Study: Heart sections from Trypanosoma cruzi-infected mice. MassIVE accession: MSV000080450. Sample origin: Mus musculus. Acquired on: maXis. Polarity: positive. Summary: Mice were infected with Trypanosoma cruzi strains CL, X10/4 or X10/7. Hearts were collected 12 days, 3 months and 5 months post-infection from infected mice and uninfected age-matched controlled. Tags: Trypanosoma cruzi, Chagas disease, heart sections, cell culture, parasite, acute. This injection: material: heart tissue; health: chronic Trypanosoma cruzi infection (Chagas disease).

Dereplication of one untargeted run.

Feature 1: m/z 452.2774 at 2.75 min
{81.070 : 30 <C6H9+>; 83.086 : 31 <C6H11+>; 86.098 : 11; 93.068 : 14; 95.088 : 25; 105.065 : 13; 107.086 : 14 <C8H11+>; 121.101 : 12 <C9H13+>; 123.045 : 11 <C7H7O2+>; 123.080 : 23 <C8H11O+>; 124.997 : 27; 135.118 : 17 <C10H15+>; 184.074 : 12; 311.258 : 100 <C19H35O3+>}
Annotation?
Ion formula C21H43NO7P+; adduct and structure open. (p = 0.98)

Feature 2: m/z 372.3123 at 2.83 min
{79.059 : 4; 81.067 : 5; 85.028 : 100 <C4H5O2+>; 86.095 : 5; 91.054 : 6 <C7H7+>; 95.085 : 5 <C7H11+>; 123.080 : 11 <C8H11O+>; 184.073 : 12}
Best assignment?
Ion formula C21H42NO4+; adduct and structure open. Class: Fatty Acyls. (p = 0.94)

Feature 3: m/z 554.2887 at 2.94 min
{79.054 : 49 <C6H7+>; 81.070 : 21 <C6H9+>; 91.054 : 69 <C7H7+>; 93.070 : 34 <C7H9+>; 95.050 : 11 <C6H7O+>; 95.085 : 15 <C7H11+>; 105.045 : 15; 105.070 : 27 <C8H9+>; 117.071 : 21 <C9H9+>; 119.086 : 17 <C9H11+>; 131.086 : 18 <C10H11+>; 413.270 : 100 <C26H37O4+>; 414.275 : 24; 554.291 : 13 <C28H45NO8P+ precursor>}
Identity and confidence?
Ion C28H45NO8P+; neutral C28H44NO8P, RDBE 8; structure open.

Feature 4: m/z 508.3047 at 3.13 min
{81.071 : 14 <C6H9+>; 83.085 : 13 <C6H11+>; 86.097 : 40 <C5H12N+>; 95.085 : 9 <C7H11+>; 97.099 : 5; 98.984 : 10 <H4O4P+>; 104.107 : 22 <C5H14NO+>; 125.001 : 25; 135.120 : 5; 184.075 : 40; 185.076 : 5; 308.294 : 9 <C20H38NO+>; 367.286 : 100 <C22H39O4+>; 368.289 : 18}
What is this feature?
Ion formula C24H47NO8P+; adduct and structure open. Class: Glycerophospholipids. (p = 0.98)

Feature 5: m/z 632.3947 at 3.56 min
{79.053 : 5 <C6H7+>; 81.070 : 7 <C6H9+>; 85.027 : 6 <C4H5O2+>; 86.096 : 35 <C5H12N+>; 95.085 : 6 <C7H11+>; 98.985 : 7 <H4O4P+>; 104.107 : 6 <C5H14NO+>; 105.070 : 6 <C8H9+>; 109.065 : 16 <C7H9O+>; 125.001 : 29; 184.074 : 100; 225.114 : 7 <C12H17O4+>; 491.373 : 15 <C30H51O5+>; 492.372 : 6}
What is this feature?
Ion formula C32H59NO9P+; adduct and structure open. Class: Glycerophospholipids. (p = 0.92)

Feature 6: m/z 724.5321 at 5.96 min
{79.055 : 47 <C6H7+>; 81.070 : 48 <C6H9+>; 86.096 : 18 <C5H12N+>; 91.054 : 73 <C7H7+>; 93.070 : 53 <C7H9+>; 95.086 : 38 <C7H11+>; 105.071 : 25 <C8H9+>; 107.084 : 23; 117.071 : 19 <C9H9+>; 119.088 : 29; 121.102 : 21 <C9H13+>; 184.076 : 89; 266.288 : 34; 361.276 : 100}
Which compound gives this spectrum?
C41H75NO7P+; most likely C41H74NO7P as [M+H]+. No structure assigned. Class: Glycerophospholipids. (p = 0.96)
